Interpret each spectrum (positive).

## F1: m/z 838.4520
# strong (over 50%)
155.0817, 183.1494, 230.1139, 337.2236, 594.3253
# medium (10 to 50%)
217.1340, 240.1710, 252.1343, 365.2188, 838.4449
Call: Ion C41H60N9O10+, likely [M+H]+ of C41H59N9O10; structure open. tR 2.9 min.
Peak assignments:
- 838.4449 = precursor
- 594.3253 = C27H44N7O8+
- 252.1343 = C12H18N3O3+
- 240.1710 = C12H22N3O2+
- 230.1139 = C9H16N3O4+
- 217.1340 = C13H17N2O+
- 183.1494 = C10H19N2O+
- 155.0817 = C7H11N2O2+
Structure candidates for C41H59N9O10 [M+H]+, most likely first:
- 0.45 CCC(C)C(NC(=O)C1CCCN1C(=O)CNC(=O)C1CCCN1C(=O)C(Cc1ccccc1)NC(=O)C1CCCN1)C(=O)N1CCCC1C(=O)NC(CC(N)=O)C(=O)O
- 0.04 CC(C)CC(NC(=O)C1CCCN1C(=O)CNC(=O)C1CCCN1C(=O)C(Cc1ccccc1)NC(=O)C1CCCN1)C(=O)N1CCCC1C(=O)NC(CC(N)=O)C(=O)O (in silico)
- 0.51 not listed

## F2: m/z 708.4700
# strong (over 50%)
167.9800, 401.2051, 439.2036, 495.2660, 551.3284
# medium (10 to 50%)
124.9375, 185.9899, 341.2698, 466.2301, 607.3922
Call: Not annotated. tR 5.3 min.

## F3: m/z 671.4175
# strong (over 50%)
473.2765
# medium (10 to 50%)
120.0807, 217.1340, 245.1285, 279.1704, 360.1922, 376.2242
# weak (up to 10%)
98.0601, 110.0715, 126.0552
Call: Ion C35H55N6O7+, likely [M+H]+ of C35H54N6O7; structure open. Class: Polypeptides. tR 3.2 min.
Peak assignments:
- 473.2765 = C25H37N4O5+
- 376.2242 = C20H30N3O4+
- 360.1922 = C19H26N3O4+
- 279.1704 = C15H23N2O3+
- 245.1285 = C14H17N2O2+
- 217.1340 = C13H17N2O+
- 126.0552 = C6H8NO2+
- 120.0807 = C8H10N+
- 110.0715 = C5H8N3+
- 98.0601 = C5H8NO+
Structure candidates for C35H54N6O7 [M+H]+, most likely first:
- 0.47 CC(C)CC(NC(=O)C(Cc1ccccc1)NC(=O)C1CCCN1C(=O)C1CCCN1C(=O)C(NC(=O)C(N)C(C)C)C(C)C)C(=O)O
- 0.03 CCC(C)C(NC(=O)C(Cc1ccccc1)NC(=O)C1CCCN1C(=O)C1CCCN1C(=O)C(NC(=O)C(N)C(C)C)C(C)C)C(=O)O (in silico)
- 0.50 not listed

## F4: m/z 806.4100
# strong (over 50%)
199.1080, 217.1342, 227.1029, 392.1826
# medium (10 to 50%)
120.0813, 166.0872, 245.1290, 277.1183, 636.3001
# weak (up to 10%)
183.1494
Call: Ion C41H56N7O10+, likely [M+H]+ of C41H55N7O10; structure open. tR 3.1 min.
Peak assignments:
- 636.3001 = C28H42N7O10+
- 277.1183 = C14H17N2O4+
- 245.1290 = C14H17N2O2+
- 227.1029 = C10H15N2O4+
- 217.1342 = C13H17N2O+
- 199.1080 = C9H15N2O3+
- 183.1494 = C10H19N2O+
- 166.0872 = C9H12NO2+
- 120.0813 = C8H10N+

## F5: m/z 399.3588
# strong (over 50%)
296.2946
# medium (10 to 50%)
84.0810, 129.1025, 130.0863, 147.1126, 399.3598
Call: Composition C23H47N2O3+; not identified further. tR 5.1 min.
Peak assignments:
- 399.3598 = precursor
- 296.2946 = C19H38NO+
- 147.1126 = C6H15N2O2+
- 130.0863 = C6H12NO2+
- 129.1025 = C6H13N2O+
- 84.0810 = C5H10N+
Structure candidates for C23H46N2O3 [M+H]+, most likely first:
- 0.28 pendecamaine, CCCCCCCCCCCCCCCC(=O)NCCC[N+](C)(C)CC(=O)[O-]
- 0.72 not listed

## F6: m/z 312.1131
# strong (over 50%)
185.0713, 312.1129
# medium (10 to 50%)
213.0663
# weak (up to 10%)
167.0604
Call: Ion C20H14N3O+, likely [M+H]+ of C20H13N3O; structure open. tR 4.9 min.
Peak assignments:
- 312.1129 = precursor
- 185.0713 = C11H9N2O+
- 167.0604 = C11H7N2+
Structure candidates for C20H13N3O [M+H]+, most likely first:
- 0.16 (1H-Indol-3-yl)(9H-pyrido[3,4-b]indol-1-yl)methanone, O=C(c1c[nH]c2ccccc12)c1nccc2c1[nH]c1ccccc12
- 0.10 Marinoquinoline F, O=C(c1c[nH]c2ccccc12)c1nc2ccccc2c2cc[nH]c12
- 0.74 not listed

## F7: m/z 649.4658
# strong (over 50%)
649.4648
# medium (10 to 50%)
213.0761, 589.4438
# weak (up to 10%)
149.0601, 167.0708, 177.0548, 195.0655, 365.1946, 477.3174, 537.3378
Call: Ion C36H66NaO8+, likely [M+Na]+ of C36H66O8; structure open. tR 6.6 min.
Peak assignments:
- 649.4648 = precursor
- 589.4438 = C34H62NaO6+ (loss of C2H4O2)
- 477.3174 = C26H46NaO6+
- 365.1946 = C18H30NaO6+
- 213.0761 = C10H13O5+
- 195.0655 = C10H11O4+
- 177.0548 = C10H9O3+
- 167.0708 = C9H11O3+
- 149.0601 = C9H9O2+

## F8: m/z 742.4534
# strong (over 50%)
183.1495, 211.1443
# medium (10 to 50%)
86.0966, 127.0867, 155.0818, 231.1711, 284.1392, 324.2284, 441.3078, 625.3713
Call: Ion C38H60N7O8+, likely [M+H]+ of C38H59N7O8; structure open. tR 3.3 min.
Peak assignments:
- 625.3713 = C33H49N6O6+
- 441.3078 = C22H41N4O5+
- 324.2284 = C17H30N3O3+
- 284.1392 = C16H18N3O2+
- 231.1711 = C11H23N2O3+
- 211.1443 = C11H19N2O2+
- 183.1495 = C10H19N2O+
- 155.0818 = C7H11N2O2+
- 127.0867 = C6H11N2O+
- 86.0966 = C5H12N+
Structure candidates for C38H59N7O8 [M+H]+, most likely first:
- 0.48 CCC(C)C(NC(=O)C(NC(=O)C1CCCN1C(=O)C(Cc1ccccc1)NC(=O)C1CCCN1C(=O)CN)C(C)CC)C(=O)NC(C(=O)O)C(C)C
- 0.12 CCC(C)C(NC(=O)C1CCCN1C(=O)C(Cc1ccccc1)NC(=O)C1CCCN1C(=O)CN)C(=O)NC(CC(C)C)C(=O)NC(C(=O)O)C(C)C
- 0.40 not listed

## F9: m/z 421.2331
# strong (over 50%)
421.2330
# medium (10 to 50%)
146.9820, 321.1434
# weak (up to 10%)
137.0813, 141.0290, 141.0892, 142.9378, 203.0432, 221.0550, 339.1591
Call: Ion C18H39NaO7P+, likely [M+Na]+ of C18H39O7P; structure open. tR 5.3 min.
Peak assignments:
- 421.2330 = precursor
- 321.1434 = C12H27NaO6P+
- 221.0550 = C6H15NaO5P+
- 146.9820 = C2H5NaO4P+
- 141.0892 = C6H14NaO2+
- 137.0813 = C5H13O4+
Structure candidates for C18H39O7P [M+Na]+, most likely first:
- 0.17 Tri(butoxyethyl)phosphate, CCCCOCCOP(=O)(OCCOCCCC)OCCOCCCC
- 0.83 not listed

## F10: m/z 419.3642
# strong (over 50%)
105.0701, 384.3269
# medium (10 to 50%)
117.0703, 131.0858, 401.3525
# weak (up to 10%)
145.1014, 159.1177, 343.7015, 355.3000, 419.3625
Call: Ion C26H47N2O2+, likely [M+H]+ of C26H46N2O2; structure open. tR 4.8 min.
Peak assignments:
- 419.3625 = precursor
- 401.3525 = C26H45N2O+ (loss of H2O)
- 384.3269 = C26H42NO+ (loss of H2O + NH3)
- 355.3000 = C25H39O+ (loss of CH8N2O)
- 159.1177 = C12H15+
- 145.1014 = C11H13+
- 131.0858 = C10H11+
- 117.0703 = C9H9+
- 105.0701 = C8H9+

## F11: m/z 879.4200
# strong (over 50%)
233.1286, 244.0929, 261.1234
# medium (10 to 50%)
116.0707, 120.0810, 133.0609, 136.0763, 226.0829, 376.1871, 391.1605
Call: Ion C43H59N8O12+, likely [M+H]+ of C43H58N8O12; structure open. tR 2.9 min.
Peak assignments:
- 261.1234 = C14H17N2O3+
- 244.0929 = C9H14N3O5+
- 233.1286 = C13H17N2O2+
- 226.0829 = C9H12N3O4+
- 136.0763 = C8H10NO+
- 133.0609 = C4H9N2O3+
- 120.0810 = C8H10N+
- 116.0707 = C5H10NO2+

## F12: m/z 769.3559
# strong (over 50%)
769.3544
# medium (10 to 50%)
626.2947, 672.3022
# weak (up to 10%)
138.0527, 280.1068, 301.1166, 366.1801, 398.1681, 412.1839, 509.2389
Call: Ion C39H50N6NaO9+, likely [M+Na]+ of C39H50N6O9; structure open. Class: Polypeptides. tR 3.3 min.
Peak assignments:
- 769.3544 = precursor
- 626.2947 = C33H41N5NaO6+
- 366.1801 = C19H25N3NaO3+
- 280.1068 = C14H15N3NaO2+
- 138.0527 = C5H9NNaO2+

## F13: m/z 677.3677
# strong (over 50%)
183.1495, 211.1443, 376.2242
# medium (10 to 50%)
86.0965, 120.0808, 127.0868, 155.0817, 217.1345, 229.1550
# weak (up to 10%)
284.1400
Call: Ion C36H49N6O7+, likely [M+H]+ of C36H48N6O7; structure open. tR 3.3 min.
Peak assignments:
- 376.2242 = C20H30N3O4+
- 284.1400 = C16H18N3O2+
- 229.1550 = C11H21N2O3+
- 217.1345 = C13H17N2O+
- 211.1443 = C11H19N2O2+
- 183.1495 = C10H19N2O+
- 155.0817 = C7H11N2O2+
- 127.0868 = C6H11N2O+
- 120.0808 = C8H10N+
- 86.0965 = C5H12N+

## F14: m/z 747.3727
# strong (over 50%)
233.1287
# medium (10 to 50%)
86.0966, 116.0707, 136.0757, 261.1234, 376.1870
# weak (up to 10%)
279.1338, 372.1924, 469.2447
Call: Ion C39H51N6O9+, likely [M+H]+ of C39H50N6O9; structure open. tR 3.3 min.
Peak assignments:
- 376.1870 = C19H26N3O5+
- 372.1924 = C20H26N3O4+
- 279.1338 = C14H19N2O4+
- 261.1234 = C14H17N2O3+
- 233.1287 = C13H17N2O2+
- 136.0757 = C8H10NO+
- 116.0707 = C5H10NO2+
- 86.0966 = C5H12N+
Structure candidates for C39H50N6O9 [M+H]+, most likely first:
- 0.18 CC(C)CC(NC(=O)C(Cc1ccccc1)NC(=O)C1CCC(=O)N1)C(=O)N1CCCC1C(=O)NC(Cc1ccc(O)cc1)C(=O)N1CCCC1C(=O)O (in silico)
- 0.82 not listed

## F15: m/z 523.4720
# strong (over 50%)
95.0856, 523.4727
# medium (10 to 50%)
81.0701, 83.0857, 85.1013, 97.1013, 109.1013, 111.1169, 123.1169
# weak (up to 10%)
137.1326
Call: Ion formula probably C33H63O4+. tR 5.6 min.
Peak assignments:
- 523.4727 = precursor
- 137.1326 = C10H17+
- 123.1169 = C9H15+
- 111.1169 = C8H15+
- 109.1013 = C8H13+
- 97.1013 = C7H13+
- 95.0856 = C7H11+
- 85.1013 = C6H13+
- 83.0857 = C6H11+
- 81.0701 = C6H9+

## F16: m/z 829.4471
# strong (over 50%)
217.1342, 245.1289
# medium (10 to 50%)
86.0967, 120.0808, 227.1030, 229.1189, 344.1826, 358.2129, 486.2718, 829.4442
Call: Ion C40H61N8O11+, likely [M+H]+ of C40H60N8O11; structure open. tR 3.1 min.
Peak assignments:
- 829.4442 = precursor
- 358.2129 = C20H28N3O3+
- 245.1289 = C14H17N2O2+
- 229.1189 = C10H17N2O4+
- 227.1030 = C10H15N2O4+
- 217.1342 = C13H17N2O+
- 120.0808 = C8H10N+
- 86.0967 = C5H12N+

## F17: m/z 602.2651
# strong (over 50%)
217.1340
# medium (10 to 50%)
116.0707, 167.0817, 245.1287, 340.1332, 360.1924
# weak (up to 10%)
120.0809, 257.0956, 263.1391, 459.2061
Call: Ion C29H40N5O7S+, likely [M+H]+ of C29H39N5O7S; structure open. tR 3.0 min.
Peak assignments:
- 459.2061 = C23H31N4O4S+
- 340.1332 = C15H22N3O4S+
- 263.1391 = C14H19N2O3+
- 245.1287 = C14H17N2O2+
- 217.1340 = C13H17N2O+
- 167.0817 = C8H11N2O2+
- 120.0809 = C8H10N+
- 116.0707 = C5H10NO2+
Structure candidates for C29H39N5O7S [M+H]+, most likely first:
- 0.22 CSCCC(NC(=O)C1CCC(=O)N1)C(=O)N1CCCC1C(=O)NC(Cc1ccccc1)C(=O)N1CCCC1C(=O)O (in silico)
- 0.78 not listed

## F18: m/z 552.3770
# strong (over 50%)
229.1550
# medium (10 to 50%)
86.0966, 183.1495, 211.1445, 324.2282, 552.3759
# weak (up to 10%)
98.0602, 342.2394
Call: Ion C28H50N5O6+, likely [M+H]+ of C28H49N5O6; structure open. tR 3.1 min.
Peak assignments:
- 552.3759 = precursor
- 342.2394 = C17H32N3O4+
- 324.2282 = C17H30N3O3+
- 229.1550 = C11H21N2O3+
- 211.1445 = C11H19N2O2+
- 183.1495 = C10H19N2O+
- 86.0966 = C5H12N+
Structure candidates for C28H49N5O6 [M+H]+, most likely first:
- 0.33 CC(C)CC(N)C(=O)N1CCCC1C(=O)NC(CC(C)C)C(=O)N1CCCC1C(=O)NC(CC(C)C)C(=O)O
- 0.10 CCC(C)C(N)C(=O)N1CCCC1C(=O)NC(C(=O)N1CCCC1C(=O)NC(C(=O)O)C(C)CC)C(C)CC (in silico)
- 0.57 not listed

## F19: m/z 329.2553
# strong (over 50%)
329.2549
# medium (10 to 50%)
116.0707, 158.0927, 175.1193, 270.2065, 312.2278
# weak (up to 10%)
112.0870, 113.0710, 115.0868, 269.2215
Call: Putatively C10:0 N-Acyl Arginine (C16H32N4O3, [M+H]+): CCCCCCCCCC(=O)NC(CCCN=C(N)N)C(=O)O. tR 3.6 min.
Peak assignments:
- 329.2549 = precursor
- 312.2278 = C16H30N3O3+ (loss of NH3)
- 270.2065 = C15H28NO3+ (*CCCC(NC(=O)CCCCCCCCC)C(=O)O)
- 175.1193 = C6H15N4O2+ (*NC(CCCN=C(N)N)C(=O)O)
- 158.0927 = C6H12N3O2+ (*C(CCCN=C(N)N)C(=O)O)
- 116.0707 = C5H10NO2+
- 115.0868 = C5H11N2O+
- 113.0710 = C5H9N2O+
- 112.0870 = C5H10N3+

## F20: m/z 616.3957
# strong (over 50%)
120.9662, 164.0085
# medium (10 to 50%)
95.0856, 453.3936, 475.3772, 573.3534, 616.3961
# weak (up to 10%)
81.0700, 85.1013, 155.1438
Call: Lipid PE 25:0 (C30H60NO8P, [M+Na]+); chains and positions are not fixed. tR 5.4 min.
Peak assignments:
- 616.3961 = precursor
- 573.3534 = C28H55NaO8P+ (loss of C2H5N)
- 475.3772 = C28H52NaO4+
- 164.0085 = C2H8NNaO4P+
- 155.1438 = C10H19O+
- 95.0856 = C7H11+
- 85.1013 = C6H13+
- 81.0700 = C6H9+

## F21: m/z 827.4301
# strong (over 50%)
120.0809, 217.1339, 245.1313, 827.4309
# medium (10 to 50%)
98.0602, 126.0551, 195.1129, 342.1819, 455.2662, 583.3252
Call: Ion C40H59N8O11+, likely [M+H]+ of C40H58N8O11; structure open. tR 2.9 min.
Peak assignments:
- 827.4309 = precursor
- 342.1819 = C19H24N3O3+
- 217.1339 = C13H17N2O+
- 195.1129 = C10H15N2O2+
- 126.0551 = C6H8NO2+
- 120.0809 = C8H10N+
- 98.0602 = C5H8NO+

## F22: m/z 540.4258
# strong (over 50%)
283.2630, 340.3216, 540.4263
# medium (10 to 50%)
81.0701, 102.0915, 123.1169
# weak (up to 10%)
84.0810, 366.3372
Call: Composition C31H58NO6+; not identified further. Class: Fatty Acyls. tR 5.4 min.
Peak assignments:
- 540.4263 = precursor
- 340.3216 = C21H42NO2+
- 283.2630 = C18H35O2+
- 123.1169 = C9H15+
- 102.0915 = C5H12NO+
- 84.0810 = C5H10N+
- 81.0701 = C6H9+

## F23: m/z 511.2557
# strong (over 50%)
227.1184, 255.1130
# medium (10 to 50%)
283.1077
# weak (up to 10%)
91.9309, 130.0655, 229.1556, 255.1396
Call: Ion C27H35N4O6+, likely [M+H]+ of C27H34N4O6; structure open. tR 3.4 min.
Peak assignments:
- 283.1077 = C16H15N2O3+
- 255.1396 = C17H19O2+
- 255.1130 = C15H15N2O2+
- 229.1556 = C11H21N2O3+
- 227.1184 = C14H15N2O+
- 130.0655 = C9H8N+

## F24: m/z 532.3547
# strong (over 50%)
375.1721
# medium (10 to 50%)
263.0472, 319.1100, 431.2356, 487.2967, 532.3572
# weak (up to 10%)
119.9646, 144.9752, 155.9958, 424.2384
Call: No annotation. tR 6.0 min.

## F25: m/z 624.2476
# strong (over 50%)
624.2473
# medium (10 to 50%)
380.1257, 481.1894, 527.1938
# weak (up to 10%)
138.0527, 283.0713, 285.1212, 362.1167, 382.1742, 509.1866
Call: Ion C29H39N5NaO7S+, likely [M+Na]+ of C29H39N5O7S; structure open. tR 3.0 min.
Peak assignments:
- 624.2473 = precursor
- 527.1938 = C24H32N4NaO6S+ (loss of C5H7NO)
- 509.1866 = C26H29N4O5S+
- 285.1212 = C14H18N2NaO3+
- 138.0527 = C5H9NNaO2+
Structure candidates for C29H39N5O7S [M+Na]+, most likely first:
- 0.18 CSCCC(NC(=O)C1CCC(=O)N1)C(=O)N1CCCC1C(=O)NC(Cc1ccccc1)C(=O)N1CCCC1C(=O)O (in silico)
- 0.82 not listed

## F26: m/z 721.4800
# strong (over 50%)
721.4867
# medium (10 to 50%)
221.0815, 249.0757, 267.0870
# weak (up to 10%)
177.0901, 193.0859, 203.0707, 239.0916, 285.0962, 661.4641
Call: Unassigned. tR 6.3 min.

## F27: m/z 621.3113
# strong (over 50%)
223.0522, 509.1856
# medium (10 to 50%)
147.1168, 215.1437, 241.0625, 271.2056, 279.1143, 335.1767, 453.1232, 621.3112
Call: Ion C33H51O7P2+, likely [M+H]+ of C33H50O7P2; structure open. tR 5.9 min.
Peak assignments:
- 621.3112 = precursor
- 509.1856 = C25H35O7P2+
- 453.1232 = C21H27O7P2+
- 279.1143 = C15H20O3P+
- 271.2056 = C19H27O+
- 241.0625 = C11H14O4P+
- 223.0522 = C11H12O3P+
- 215.1437 = C15H19O+
- 147.1168 = C11H15+
Structure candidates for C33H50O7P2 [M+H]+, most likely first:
- 0.30 CC(C)(C)c1ccc(OP2OCC3(CO2)COP(=O)(Oc2ccc(C(C)(C)C)cc2C(C)(C)C)OC3)c(C(C)(C)C)c1
- 0.04 CC(C)(C)c1ccc(OP2(=O)OCC3(CO2)COP(=O)(c2ccc(C(C)(C)C)cc2C(C)(C)C)OC3)c(C(C)(C)C)c1 (in silico)
- 0.66 not listed

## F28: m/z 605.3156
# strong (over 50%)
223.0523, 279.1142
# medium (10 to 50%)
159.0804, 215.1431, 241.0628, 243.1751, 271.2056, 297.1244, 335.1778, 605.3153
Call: C33H50O6P2, seen as [M+H]+. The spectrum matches Bis (2,4-di-tert-butylphenyl) pentaerythritol diphosphite, CC(C)(C)c1ccc(OP2OCC3(CO2)COP(Oc2ccc(C(C)(C)C)cc2C(C)(C)C)OC3)c(C(C)(C)C)c1 (MSI level 2). Isomers are not excluded. tR 6.5 min.
Peak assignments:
- 605.3153 = precursor
- 335.1778 = C19H28O3P+
- 279.1142 = C15H20O3P+
- 271.2056 = C19H27O+
- 243.1751 = C17H23O+
- 223.0523 = C11H12O3P+
- 215.1431 = C15H19O+
- 159.0804 = C11H11O+

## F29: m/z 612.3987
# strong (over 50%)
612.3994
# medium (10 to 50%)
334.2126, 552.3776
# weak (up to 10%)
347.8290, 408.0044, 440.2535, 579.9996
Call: Not annotated. tR 5.6 min.

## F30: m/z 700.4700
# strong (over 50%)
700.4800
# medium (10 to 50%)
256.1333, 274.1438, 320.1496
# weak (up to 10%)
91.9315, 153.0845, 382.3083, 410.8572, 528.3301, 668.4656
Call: Unknown. tR 6.2 min.

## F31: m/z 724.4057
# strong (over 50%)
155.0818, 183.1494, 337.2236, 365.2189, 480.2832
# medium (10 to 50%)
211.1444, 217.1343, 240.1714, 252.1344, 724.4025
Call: Ion C37H54N7O8+, likely [M+H]+ of C37H53N7O8; structure open. tR 2.8 min.
Peak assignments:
- 724.4025 = precursor
- 480.2832 = C23H38N5O6+
- 252.1344 = C12H18N3O3+
- 240.1714 = C12H22N3O2+
- 217.1343 = C13H17N2O+
- 211.1444 = C11H19N2O2+
- 183.1494 = C10H19N2O+
- 155.0818 = C7H11N2O2+
Structure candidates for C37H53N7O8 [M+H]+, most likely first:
- 0.09 CCC(C)C(NC(=O)C1CCCN1C(=O)CNC(=O)C1CCCN1C(=O)C(Cc1ccccc1)NC(=O)C1CCCN1)C(=O)N1CCCC1C(=O)O (in silico)
- 0.03 CC(C)CC(NC(=O)C1CCCN1C(=O)CNC(=O)C1CCCN1C(=O)C(Cc1ccccc1)NC(=O)C1CCCN1)C(=O)N1CCCC1C(=O)O (in silico)
- 0.88 not listed

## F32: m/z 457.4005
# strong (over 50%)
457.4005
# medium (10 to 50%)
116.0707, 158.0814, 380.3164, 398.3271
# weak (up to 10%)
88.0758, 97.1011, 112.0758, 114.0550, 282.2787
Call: Composition C26H53N2O4+; not identified further. tR 5.1 min.
Peak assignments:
- 457.4005 = precursor
- 398.3271 = C23H44NO4+ (loss of C3H9N)
- 380.3164 = C23H42NO3+ (loss of C3H11NO)
- 158.0814 = C7H12NO3+
- 116.0707 = C5H10NO2+
- 112.0758 = C6H10NO+
- 88.0758 = C4H10NO+

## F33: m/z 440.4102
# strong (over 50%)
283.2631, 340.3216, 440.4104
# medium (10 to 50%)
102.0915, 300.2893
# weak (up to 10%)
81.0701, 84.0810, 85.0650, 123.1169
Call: Ion C27H54NO3+, likely [M+H]+ of C27H53NO3; structure open. tR 5.4 min.
Peak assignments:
- 440.4104 = precursor
- 340.3216 = C21H42NO2+
- 300.2893 = C18H38NO2+
- 283.2631 = C18H35O2+
- 123.1169 = C9H15+
- 102.0915 = C5H12NO+
- 85.0650 = C5H9O+
- 84.0810 = C5H10N+
Structure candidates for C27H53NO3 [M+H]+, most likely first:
- 0.20 CCCCCCCCCCCCCCCC(=O)OCCN1C(C)(C)CC(O)CC1(C)C (in silico)
- 0.80 not listed

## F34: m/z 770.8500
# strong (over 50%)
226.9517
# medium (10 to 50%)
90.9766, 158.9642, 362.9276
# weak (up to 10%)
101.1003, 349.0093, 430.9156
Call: Unassigned. tR 6.4 min.

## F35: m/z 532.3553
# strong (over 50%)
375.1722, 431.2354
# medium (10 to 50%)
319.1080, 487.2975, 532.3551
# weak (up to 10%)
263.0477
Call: No confident match or formula. tR 5.9 min.

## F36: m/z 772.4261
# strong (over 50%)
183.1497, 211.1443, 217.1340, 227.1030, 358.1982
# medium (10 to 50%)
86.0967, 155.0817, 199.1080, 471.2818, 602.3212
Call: Ion C38H58N7O10+, likely [M+H]+ of C38H57N7O10; structure open. tR 3.0 min.
Peak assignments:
- 471.2818 = C22H39N4O7+
- 227.1030 = C10H15N2O4+
- 217.1340 = C13H17N2O+
- 211.1443 = C11H19N2O2+
- 199.1080 = C9H15N2O3+
- 183.1497 = C10H19N2O+
- 155.0817 = C7H11N2O2+
- 86.0967 = C5H12N+

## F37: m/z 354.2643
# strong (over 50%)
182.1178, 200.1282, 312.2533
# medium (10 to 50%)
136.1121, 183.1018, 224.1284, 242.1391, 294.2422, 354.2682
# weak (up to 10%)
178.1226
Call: Composition C20H36NO4+; not identified further. tR 5.2 min.
Peak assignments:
- 354.2682 = precursor
- 312.2533 = C18H34NO3+ (loss of C2H2O)
- 294.2422 = C18H32NO2+ (loss of C2H4O2)
- 242.1391 = C12H20NO4+
- 224.1284 = C12H18NO3+
- 200.1282 = C10H18NO3+
- 183.1018 = C10H15O3+
- 182.1178 = C10H16NO2+
- 178.1226 = C11H16NO+
- 136.1121 = C9H14N+

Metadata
Species: Bacillus subtilis
MS platform: Q Exactive
Material: whole cells
Medium: LB
Dataset: Bacilus subtilis fungus interaction II
Repository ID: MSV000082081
